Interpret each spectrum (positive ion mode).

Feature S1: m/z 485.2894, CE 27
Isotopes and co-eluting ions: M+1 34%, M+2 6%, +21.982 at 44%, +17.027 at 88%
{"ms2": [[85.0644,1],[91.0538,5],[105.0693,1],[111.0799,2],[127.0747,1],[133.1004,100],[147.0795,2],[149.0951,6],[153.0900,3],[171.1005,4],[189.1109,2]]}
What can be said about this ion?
C29H40O6, [M+H]+: CCCc1ccc(C2OC(C(O)CO)C3OC(c4ccc(CCC)cc4)OC(CCC)C3O2)cc1 or an isomer (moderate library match). Belongs to Benzenoids > Benzene and substituted derivatives. Retention 3.8 min.
Annotated peaks: 91.0538: C7H7+; 105.0693: C8H9+; 111.0799: C7H11O+; 133.1004: C10H13+; 147.0795: C10H11O+; 149.0951: C10H13O+; 153.0900: C9H13O2+

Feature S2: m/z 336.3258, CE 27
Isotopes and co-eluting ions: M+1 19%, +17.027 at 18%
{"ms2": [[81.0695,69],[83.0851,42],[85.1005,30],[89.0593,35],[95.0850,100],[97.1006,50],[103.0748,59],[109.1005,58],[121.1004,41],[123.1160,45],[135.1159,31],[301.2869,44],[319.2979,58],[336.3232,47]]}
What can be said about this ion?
Ion C22H42NO+, likely [M+H]+ of C22H41NO; structure open. Retention 4.1 min.
Annotated peaks: 81.0695: C6H9+; 83.0851: C6H11+; 85.1005: C6H13+; 95.0850: C7H11+; 97.1006: C7H13+; 109.1005: C8H13+; 121.1004: C9H13+; 123.1160: C9H15+; 135.1159: C10H15+; 301.2869: C22H37+; 319.2979: C22H39O+; 336.3232: C22H42NO+ (precursor)

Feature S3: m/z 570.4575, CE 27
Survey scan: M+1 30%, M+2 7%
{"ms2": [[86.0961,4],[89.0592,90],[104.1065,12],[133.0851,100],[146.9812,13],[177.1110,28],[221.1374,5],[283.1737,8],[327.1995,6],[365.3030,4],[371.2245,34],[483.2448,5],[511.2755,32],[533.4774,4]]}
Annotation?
Ion C29H64NO9+, likely [M+NH4]+ of C29H60O9; structure open. Class: Organooxygen compounds. Retention 4.1 min.
Chance of each structure for C29H60O9 [M+NH4]+: 0.26 CCCCCCCCCCCC(C)OCCOCCOCCOCCOCCOCCOCCOCCO; 0.14 CCCCCCCCCCCCCOCCOCCOCCOCCOCCOCCOCCOCCO; 0.04 CCCCCCCCCCC(CC)OCCOCCOCCOCCOCCOCCOCCOCCO (in silico); 0.03 CCCCCCC(CCCCCC)OCCOCCOCCOCCOCCOCCOCCOCCO (in silico); 0.53 something else
Annotated peaks: 89.0592: C4H9O2+; 133.0851: C6H13O3+; 177.1110: C8H17O4+; 221.1374: C10H21O5+; 283.1737: C12H27O7+; 327.1995: C14H31O8+; 371.2245: C16H35O9+

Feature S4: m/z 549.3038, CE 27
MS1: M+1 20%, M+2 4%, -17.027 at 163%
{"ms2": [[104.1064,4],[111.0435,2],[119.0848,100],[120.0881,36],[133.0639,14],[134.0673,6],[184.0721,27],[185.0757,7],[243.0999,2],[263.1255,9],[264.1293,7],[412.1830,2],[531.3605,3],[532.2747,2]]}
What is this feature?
No confident match or formula. Retention 4.3 min.

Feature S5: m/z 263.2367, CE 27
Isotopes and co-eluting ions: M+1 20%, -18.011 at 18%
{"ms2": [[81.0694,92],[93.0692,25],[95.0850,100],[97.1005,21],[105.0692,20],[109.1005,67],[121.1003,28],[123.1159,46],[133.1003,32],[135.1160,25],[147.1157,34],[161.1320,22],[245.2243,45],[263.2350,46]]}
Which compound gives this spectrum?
The ion is C18H31O+. Class: Fatty Acyls. Retention 4.4 min.
Annotated peaks: 81.0694: C6H9+; 93.0692: C7H9+; 95.0850: C7H11+; 97.1005: C7H13+; 105.0692: C8H9+; 109.1005: C8H13+; 121.1003: C9H13+; 123.1159: C9H15+; 133.1003: C10H13+; 135.1160: C10H15+; 147.1157: C11H15+; 161.1320: C12H17+; 245.2243: C18H29+; 263.2350: C18H31O+ (precursor)

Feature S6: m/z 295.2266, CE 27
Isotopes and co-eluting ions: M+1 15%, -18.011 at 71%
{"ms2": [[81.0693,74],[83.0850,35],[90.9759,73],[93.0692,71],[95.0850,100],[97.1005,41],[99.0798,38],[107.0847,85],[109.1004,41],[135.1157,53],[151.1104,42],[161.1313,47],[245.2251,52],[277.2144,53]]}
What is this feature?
The ion is C18H31O3+. Retention 4.5 min.
Annotated peaks: 81.0693: C6H9+; 83.0850: C6H11+; 93.0692: C7H9+; 95.0850: C7H11+; 97.1005: C7H13+; 99.0798: C6H11O+; 107.0847: C8H11+; 109.1004: C8H13+; 135.1157: C10H15+; 151.1104: C10H15O+; 161.1313: C12H17+; 277.2144: C18H29O2+

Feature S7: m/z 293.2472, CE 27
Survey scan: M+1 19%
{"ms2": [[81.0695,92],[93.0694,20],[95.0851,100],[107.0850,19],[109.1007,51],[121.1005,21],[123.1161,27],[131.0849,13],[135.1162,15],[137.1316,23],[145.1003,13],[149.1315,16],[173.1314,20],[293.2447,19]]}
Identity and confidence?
Ion C19H33O2+, likely [M+H]+ of C19H32O2; structure open. Class: Fatty Acyls. Retention 4.7 min.
Annotated peaks: 81.0695: C6H9+; 93.0694: C7H9+; 95.0851: C7H11+; 107.0850: C8H11+; 109.1007: C8H13+; 121.1005: C9H13+; 123.1161: C9H15+; 131.0849: C10H11+; 135.1162: C10H15+; 137.1316: C10H17+; 145.1003: C11H13+; 149.1315: C11H17+; 293.2447: C19H33O2+ (precursor)

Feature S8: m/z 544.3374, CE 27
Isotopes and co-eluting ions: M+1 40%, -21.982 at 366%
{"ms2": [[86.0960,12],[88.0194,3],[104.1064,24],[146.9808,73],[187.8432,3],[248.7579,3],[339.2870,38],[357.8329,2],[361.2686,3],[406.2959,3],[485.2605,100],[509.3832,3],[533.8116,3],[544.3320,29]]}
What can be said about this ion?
Ion C26H52NNaO7P+, likely [M+Na]+ of C26H52NO7P; structure open. Class: Glycerophospholipids. Retention 5.1 min.
Annotated peaks: 86.0960: C5H12N+; 104.1064: C5H14NO+; 146.9808: C2H5NaO4P+; 339.2870: C21H39O3+; 485.2605: C23H43NaO7P+; 544.3320: C26H52NNaO7P+ (precursor)

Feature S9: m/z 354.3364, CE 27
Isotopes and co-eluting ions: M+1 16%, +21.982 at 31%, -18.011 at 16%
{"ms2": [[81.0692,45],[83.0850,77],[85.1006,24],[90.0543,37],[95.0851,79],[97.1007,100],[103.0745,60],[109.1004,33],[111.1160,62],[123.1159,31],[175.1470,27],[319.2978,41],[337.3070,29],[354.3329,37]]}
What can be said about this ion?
The ion is C22H44NO2+. Retention 5.3 min.
Annotated peaks: 81.0692: C6H9+; 83.0850: C6H11+; 85.1006: C6H13+; 90.0543: C3H8NO2+; 95.0851: C7H11+; 97.1007: C7H13+; 103.0745: C5H11O2+; 109.1004: C8H13+; 111.1160: C8H15+; 123.1159: C9H15+; 175.1470: C13H19+; 319.2978: C22H39O+; 337.3070: C22H41O2+; 354.3329: C22H44NO2+ (precursor)

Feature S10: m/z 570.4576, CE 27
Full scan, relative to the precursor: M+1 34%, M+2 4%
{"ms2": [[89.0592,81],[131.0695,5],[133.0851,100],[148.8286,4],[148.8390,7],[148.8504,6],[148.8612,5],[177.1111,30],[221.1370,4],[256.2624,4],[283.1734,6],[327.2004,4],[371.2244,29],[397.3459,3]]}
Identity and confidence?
Ion C29H64NO9+, likely [M+NH4]+ of C29H60O9; structure open. Class: Organooxygen compounds. Retention 5.3 min.
Chance of each structure for C29H60O9 [M+NH4]+: 0.26 CCCCCCCCCCCC(C)OCCOCCOCCOCCOCCOCCOCCOCCO; 0.14 CCCCCCCCCCCCCOCCOCCOCCOCCOCCOCCOCCOCCO; 0.04 CCCCCCCCCCC(CC)OCCOCCOCCOCCOCCOCCOCCOCCO (in silico); 0.03 CCCCCCC(CCCCCC)OCCOCCOCCOCCOCCOCCOCCOCCO (in silico); 0.53 something else
Annotated peaks: 89.0592: C4H9O2+; 131.0695: C6H11O3+; 133.0851: C6H13O3+; 177.1111: C8H17O4+; 221.1370: C10H21O5+; 283.1734: C12H27O7+; 327.2004: C14H31O8+; 371.2244: C16H35O9+

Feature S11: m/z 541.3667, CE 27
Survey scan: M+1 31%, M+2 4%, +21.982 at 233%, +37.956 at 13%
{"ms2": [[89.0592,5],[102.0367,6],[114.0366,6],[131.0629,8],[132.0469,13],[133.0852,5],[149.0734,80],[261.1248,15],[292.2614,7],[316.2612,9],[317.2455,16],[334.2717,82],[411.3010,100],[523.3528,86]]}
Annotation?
Ion C29H53N2O5S+, likely [M+H]+ of C29H52N2O5S; structure open. Class: Fatty Acyls. Retention 5.3 min.
Chance of each structure for C29H52N2O5S [M+H]+: 0.20 CCCCCC=CCC=CCCCCCCCC(=O)SCCNC(=O)CCNC(=O)C(O)C(C)(C)CO (in silico); 0.80 something else
Annotated peaks: 102.0367: C4H8NS+; 114.0366: C5H8NS+; 131.0629: C5H11N2S+; 132.0469: C5H10NOS+; 149.0734: C5H13N2OS+; 292.2614: C19H34NO+; 316.2612: C21H34NO+; 317.2455: C21H33O2+; 334.2717: C21H36NO2+; 411.3010: C23H43N2O2S+; 523.3528: C29H51N2O4S+

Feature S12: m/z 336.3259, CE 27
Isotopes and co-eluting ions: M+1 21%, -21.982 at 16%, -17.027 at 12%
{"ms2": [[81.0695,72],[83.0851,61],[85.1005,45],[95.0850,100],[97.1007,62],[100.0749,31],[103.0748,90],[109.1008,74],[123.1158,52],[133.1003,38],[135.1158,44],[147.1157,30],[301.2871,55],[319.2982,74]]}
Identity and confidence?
Ion C22H42NO+, likely [M+H]+ of C22H41NO; structure open. Retention 5.6 min.
Annotated peaks: 81.0695: C6H9+; 83.0851: C6H11+; 85.1005: C6H13+; 95.0850: C7H11+; 97.1007: C7H13+; 100.0749: C5H10NO+; 109.1008: C8H13+; 123.1158: C9H15+; 133.1003: C10H13+; 135.1158: C10H15+; 147.1157: C11H15+; 301.2871: C22H37+; 319.2982: C22H39O+

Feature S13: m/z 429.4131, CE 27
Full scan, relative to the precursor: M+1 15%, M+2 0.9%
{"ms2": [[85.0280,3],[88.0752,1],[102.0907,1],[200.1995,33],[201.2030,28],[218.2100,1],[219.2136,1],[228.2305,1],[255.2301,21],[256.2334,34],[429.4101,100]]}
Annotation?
No confident match or formula. Retention 5.6 min.

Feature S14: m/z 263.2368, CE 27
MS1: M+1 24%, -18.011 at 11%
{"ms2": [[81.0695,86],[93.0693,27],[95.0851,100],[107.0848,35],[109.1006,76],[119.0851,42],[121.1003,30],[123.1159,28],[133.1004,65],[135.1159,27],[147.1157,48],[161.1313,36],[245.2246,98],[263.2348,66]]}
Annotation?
The ion is C18H31O+. Class: Fatty Acyls. Retention 5.7 min.
Annotated peaks: 81.0695: C6H9+; 93.0693: C7H9+; 95.0851: C7H11+; 107.0848: C8H11+; 109.1006: C8H13+; 119.0851: C9H11+; 121.1003: C9H13+; 123.1159: C9H15+; 133.1004: C10H13+; 135.1159: C10H15+; 147.1157: C11H15+; 161.1313: C12H17+; 245.2246: C18H29+; 263.2348: C18H31O+ (precursor)

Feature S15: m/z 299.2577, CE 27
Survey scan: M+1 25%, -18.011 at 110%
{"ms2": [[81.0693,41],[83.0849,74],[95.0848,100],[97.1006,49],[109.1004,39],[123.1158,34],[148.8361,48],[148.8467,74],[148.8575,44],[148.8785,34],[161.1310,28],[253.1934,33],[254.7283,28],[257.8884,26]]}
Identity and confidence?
The ion is C18H35O3+. Retention 5.7 min.
Chance of each structure for C18H34O3 [M+H]+: 0.22 methyl 2-tetradecyloxirane-2-carboxylate, CCCCCCCCCCCCCCC1(C(=O)OC)CO1; 0.04 12-Oxooctadecanoic acid, CCCCCCC(=O)CCCCCCCCCCC(=O)O; 0.74 something else
Annotated peaks: 81.0693: C6H9+; 83.0849: C6H11+; 95.0848: C7H11+; 97.1006: C7H13+; 109.1004: C8H13+; 123.1158: C9H15+; 161.1310: C12H17+

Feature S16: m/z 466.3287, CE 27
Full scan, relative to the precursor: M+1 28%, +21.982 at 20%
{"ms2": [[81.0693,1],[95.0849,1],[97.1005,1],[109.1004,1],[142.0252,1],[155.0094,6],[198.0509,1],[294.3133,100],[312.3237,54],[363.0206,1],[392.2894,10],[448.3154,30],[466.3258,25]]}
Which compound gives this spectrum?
Ion C23H49NO6P+, likely [M+H]+ of C23H48NO6P; structure open. Class: Glycerophospholipids. Retention 5.9 min.
Annotated peaks: 155.0094: C3H8O5P+; 294.3133: C20H40N+; 312.3237: C20H42NO+; 392.2894: C20H43NO4P+; 448.3154: C23H47NO5P+; 466.3258: C23H49NO6P+ (precursor)

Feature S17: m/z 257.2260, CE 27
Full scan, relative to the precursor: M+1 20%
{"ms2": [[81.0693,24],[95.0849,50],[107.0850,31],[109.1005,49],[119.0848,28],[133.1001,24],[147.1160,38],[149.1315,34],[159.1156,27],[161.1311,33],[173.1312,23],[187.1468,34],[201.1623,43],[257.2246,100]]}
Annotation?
The ion is C19H29+. Retention 5.9 min.
Annotated peaks: 81.0693: C6H9+; 95.0849: C7H11+; 107.0850: C8H11+; 109.1005: C8H13+; 119.0848: C9H11+; 133.1001: C10H13+; 147.1160: C11H15+; 149.1315: C11H17+; 159.1156: C12H15+; 161.1311: C12H17+; 173.1312: C13H17+; 187.1468: C14H19+; 201.1623: C15H21+; 257.2246: C19H29+ (precursor)

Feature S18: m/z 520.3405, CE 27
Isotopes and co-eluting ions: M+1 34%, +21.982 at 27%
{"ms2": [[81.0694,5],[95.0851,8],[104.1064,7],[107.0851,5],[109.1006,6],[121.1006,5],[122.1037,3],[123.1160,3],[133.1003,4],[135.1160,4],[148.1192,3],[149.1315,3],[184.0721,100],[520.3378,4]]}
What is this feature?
[M+H]+ of LPC 18:2, C26H50NO7P (rule-based lipid annotation). Retention 6.0 min.
Annotated peaks: 81.0694: C6H9+; 95.0851: C7H11+; 104.1064: C5H14NO+; 107.0851: C8H11+; 109.1006: C8H13+; 121.1006: C9H13+; 135.1160: C10H15+; 184.0721: C5H15NO4P+; 520.3378: C26H51NO7P+ (precursor)

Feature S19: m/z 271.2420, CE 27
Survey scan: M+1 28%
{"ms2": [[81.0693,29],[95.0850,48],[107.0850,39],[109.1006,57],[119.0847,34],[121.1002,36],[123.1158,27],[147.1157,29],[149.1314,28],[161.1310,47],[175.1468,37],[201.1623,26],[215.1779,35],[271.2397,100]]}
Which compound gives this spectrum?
Formula only (level 4): ion C20H31+; adduct uncertain. Retention 6.0 min.
Annotated peaks: 81.0693: C6H9+; 95.0850: C7H11+; 107.0850: C8H11+; 109.1006: C8H13+; 119.0847: C9H11+; 121.1002: C9H13+; 123.1158: C9H15+; 147.1157: C11H15+; 149.1314: C11H17+; 161.1310: C12H17+; 175.1468: C13H19+; 201.1623: C15H21+; 215.1779: C16H23+; 271.2397: C20H31+ (precursor)

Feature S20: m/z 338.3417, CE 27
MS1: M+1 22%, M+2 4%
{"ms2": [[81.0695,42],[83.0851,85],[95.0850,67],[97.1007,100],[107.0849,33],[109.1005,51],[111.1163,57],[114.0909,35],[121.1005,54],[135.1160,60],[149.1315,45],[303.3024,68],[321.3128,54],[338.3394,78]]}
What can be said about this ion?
The ion is C22H44NO+. Class: Fatty Acyls. Retention 6.3 min.
Annotated peaks: 81.0695: C6H9+; 83.0851: C6H11+; 95.0850: C7H11+; 97.1007: C7H13+; 107.0849: C8H11+; 109.1005: C8H13+; 111.1163: C8H15+; 114.0909: C6H12NO+; 121.1005: C9H13+; 135.1160: C10H15+; 149.1315: C11H17+; 303.3024: C22H39+; 321.3128: C22H41O+; 338.3394: C22H44NO+ (precursor)

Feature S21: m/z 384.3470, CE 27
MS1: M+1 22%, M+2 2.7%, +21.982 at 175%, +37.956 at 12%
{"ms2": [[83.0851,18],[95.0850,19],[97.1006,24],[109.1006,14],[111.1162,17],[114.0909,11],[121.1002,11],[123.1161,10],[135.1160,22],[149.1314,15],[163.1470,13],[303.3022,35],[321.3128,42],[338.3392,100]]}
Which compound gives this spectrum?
Ion C23H46NO3+, likely [M+H]+ of C23H45NO3; structure open. Retention 6.3 min.
Chance of each structure for C23H45NO3 [M+H]+: 0.14 23-amino-23-oxotricosanoic acid, NC(=O)CCCCCCCCCCCCCCCCCCCCCC(=O)O; 0.86 something else
Annotated peaks: 83.0851: C6H11+; 95.0850: C7H11+; 97.1006: C7H13+; 109.1006: C8H13+; 111.1162: C8H15+; 114.0909: C6H12NO+; 121.1002: C9H13+; 123.1161: C9H15+; 135.1160: C10H15+; 149.1314: C11H17+; 163.1470: C12H19+; 303.3022: C22H39+; 321.3128: C22H41O+; 338.3392: C22H44NO+

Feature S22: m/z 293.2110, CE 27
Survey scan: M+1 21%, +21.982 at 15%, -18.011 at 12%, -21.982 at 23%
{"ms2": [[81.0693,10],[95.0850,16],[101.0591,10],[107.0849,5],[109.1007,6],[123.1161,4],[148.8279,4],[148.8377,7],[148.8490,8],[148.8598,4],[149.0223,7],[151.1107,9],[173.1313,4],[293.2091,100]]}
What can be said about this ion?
The ion is C18H29O3+. Retention 6.7 min.
Annotated peaks: 81.0693: C6H9+; 95.0850: C7H11+; 101.0591: C5H9O2+; 107.0849: C8H11+; 109.1007: C8H13+; 123.1161: C9H15+; 151.1107: C10H15O+; 173.1313: C13H17+; 293.2091: C18H29O3+ (precursor)

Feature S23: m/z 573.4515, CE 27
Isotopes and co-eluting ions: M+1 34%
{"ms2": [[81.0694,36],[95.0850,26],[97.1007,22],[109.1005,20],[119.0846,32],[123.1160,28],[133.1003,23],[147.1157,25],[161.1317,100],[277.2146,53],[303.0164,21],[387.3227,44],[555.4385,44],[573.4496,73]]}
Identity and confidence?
Tentative composition C36H61O5+. Retention 6.9 min.
Annotated peaks: 81.0694: C6H9+; 95.0850: C7H11+; 97.1007: C7H13+; 109.1005: C8H13+; 119.0846: C9H11+; 123.1160: C9H15+; 133.1003: C10H13+; 147.1157: C11H15+; 161.1317: C12H17+; 277.2146: C18H29O2+; 387.3227: C26H43O2+; 555.4385: C36H59O4+; 573.4496: C36H61O5+ (precursor)

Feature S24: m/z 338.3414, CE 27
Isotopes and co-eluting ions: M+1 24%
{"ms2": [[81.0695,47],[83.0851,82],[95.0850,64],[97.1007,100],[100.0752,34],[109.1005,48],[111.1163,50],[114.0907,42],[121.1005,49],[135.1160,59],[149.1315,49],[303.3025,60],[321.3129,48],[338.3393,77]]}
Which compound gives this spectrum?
The ion is C22H44NO+. Class: Fatty Acyls. Possibly formed in the source. Retention 7.0 min.
Annotated peaks: 81.0695: C6H9+; 83.0851: C6H11+; 95.0850: C7H11+; 97.1007: C7H13+; 100.0752: C5H10NO+; 109.1005: C8H13+; 111.1163: C8H15+; 114.0907: C6H12NO+; 121.1005: C9H13+; 135.1160: C10H15+; 149.1315: C11H17+; 303.3025: C22H39+; 321.3129: C22H41O+; 338.3393: C22H44NO+ (precursor)

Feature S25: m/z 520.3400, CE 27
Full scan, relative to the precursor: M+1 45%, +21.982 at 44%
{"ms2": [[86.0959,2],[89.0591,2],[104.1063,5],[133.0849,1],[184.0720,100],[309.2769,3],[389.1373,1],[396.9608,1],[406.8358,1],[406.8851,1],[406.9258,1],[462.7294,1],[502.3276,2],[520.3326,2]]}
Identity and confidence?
lysophosphatidylcholine; LPC 18:2; C26H50NO7P; [M+H]+. Retention 7.1 min.
Annotated peaks: 104.1063: C5H14NO+; 184.0720: C5H15NO4P+; 520.3326: C26H51NO7P+ (precursor)

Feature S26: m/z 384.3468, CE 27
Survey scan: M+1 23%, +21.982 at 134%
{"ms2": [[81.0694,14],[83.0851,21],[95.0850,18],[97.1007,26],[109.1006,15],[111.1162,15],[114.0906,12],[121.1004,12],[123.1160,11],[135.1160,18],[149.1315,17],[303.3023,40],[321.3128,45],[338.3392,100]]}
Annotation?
Ion C23H46NO3+, likely [M+H]+ of C23H45NO3; structure open. Retention 7.1 min.
Chance of each structure for C23H45NO3 [M+H]+: 0.13 23-amino-23-oxotricosanoic acid, NC(=O)CCCCCCCCCCCCCCCCCCCCCC(=O)O; 0.87 something else
Annotated peaks: 81.0694: C6H9+; 83.0851: C6H11+; 95.0850: C7H11+; 97.1007: C7H13+; 109.1006: C8H13+; 111.1162: C8H15+; 114.0906: C6H12NO+; 121.1004: C9H13+; 123.1160: C9H15+; 135.1160: C10H15+; 149.1315: C11H17+; 303.3023: C22H39+; 321.3128: C22H41O+; 338.3392: C22H44NO+

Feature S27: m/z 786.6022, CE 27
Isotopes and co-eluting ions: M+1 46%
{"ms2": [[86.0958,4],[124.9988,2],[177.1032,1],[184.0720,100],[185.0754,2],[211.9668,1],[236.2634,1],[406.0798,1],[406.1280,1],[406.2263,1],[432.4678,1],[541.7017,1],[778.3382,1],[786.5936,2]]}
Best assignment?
[M+H]+ of PC 36:2, C44H84NO8P (rule-based lipid annotation). Retention 7.4 min.
Annotated peaks: 184.0720: C5H15NO4P+; 786.5936: C44H85NO8P+ (precursor)

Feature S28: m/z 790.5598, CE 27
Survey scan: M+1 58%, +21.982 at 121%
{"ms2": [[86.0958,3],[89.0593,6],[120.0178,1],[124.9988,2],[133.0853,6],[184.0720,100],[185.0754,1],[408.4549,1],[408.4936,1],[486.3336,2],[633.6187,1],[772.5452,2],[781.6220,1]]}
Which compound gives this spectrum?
Ion C42H81NO10P+, likely [M+H]+ of C42H80NO10P; structure open. Class: Glycerophospholipids. Retention 7.4 min.
Annotated peaks: 184.0720: C5H15NO4P+

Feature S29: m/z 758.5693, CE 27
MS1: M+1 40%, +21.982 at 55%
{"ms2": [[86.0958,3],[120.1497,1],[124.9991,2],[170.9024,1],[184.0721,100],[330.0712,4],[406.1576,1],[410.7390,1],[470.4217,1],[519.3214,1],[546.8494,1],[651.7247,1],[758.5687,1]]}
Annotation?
phosphatidylcholine; PC 34:2; C42H80NO8P; [M+H]+. Retention 7.5 min.
Annotated peaks: 184.0721: C5H15NO4P+; 758.5687: C42H81NO8P+ (precursor)

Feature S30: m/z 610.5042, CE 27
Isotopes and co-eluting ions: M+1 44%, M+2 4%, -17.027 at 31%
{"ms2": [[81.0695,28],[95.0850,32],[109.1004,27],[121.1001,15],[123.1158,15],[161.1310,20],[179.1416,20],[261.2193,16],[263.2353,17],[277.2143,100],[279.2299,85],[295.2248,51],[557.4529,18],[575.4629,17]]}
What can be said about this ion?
Ion C36H68NO6+, likely [M+NH4]+ of C36H64O6; structure open. Retention 7.6 min.
Annotated peaks: 81.0695: C6H9+; 95.0850: C7H11+; 109.1004: C8H13+; 121.1001: C9H13+; 123.1158: C9H15+; 161.1310: C12H17+; 179.1416: C12H19O+; 261.2193: C18H29O+; 263.2353: C18H31O+; 277.2143: C18H29O2+; 279.2299: C18H31O2+; 295.2248: C18H31O3+; 557.4529: C36H61O4+; 575.4629: C36H63O5+

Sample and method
Organism: Helicoverpa armigera
Instrument: Thermo Fusion Tribrid Orbitrap
Study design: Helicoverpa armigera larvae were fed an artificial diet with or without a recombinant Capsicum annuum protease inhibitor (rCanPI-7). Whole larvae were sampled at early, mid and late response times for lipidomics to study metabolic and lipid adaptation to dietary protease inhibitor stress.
Treatment: artificial diet (control)
Medium: artificial diet
Time: late response (48 h)
Method: positive mode
Material: whole larvae
Dataset: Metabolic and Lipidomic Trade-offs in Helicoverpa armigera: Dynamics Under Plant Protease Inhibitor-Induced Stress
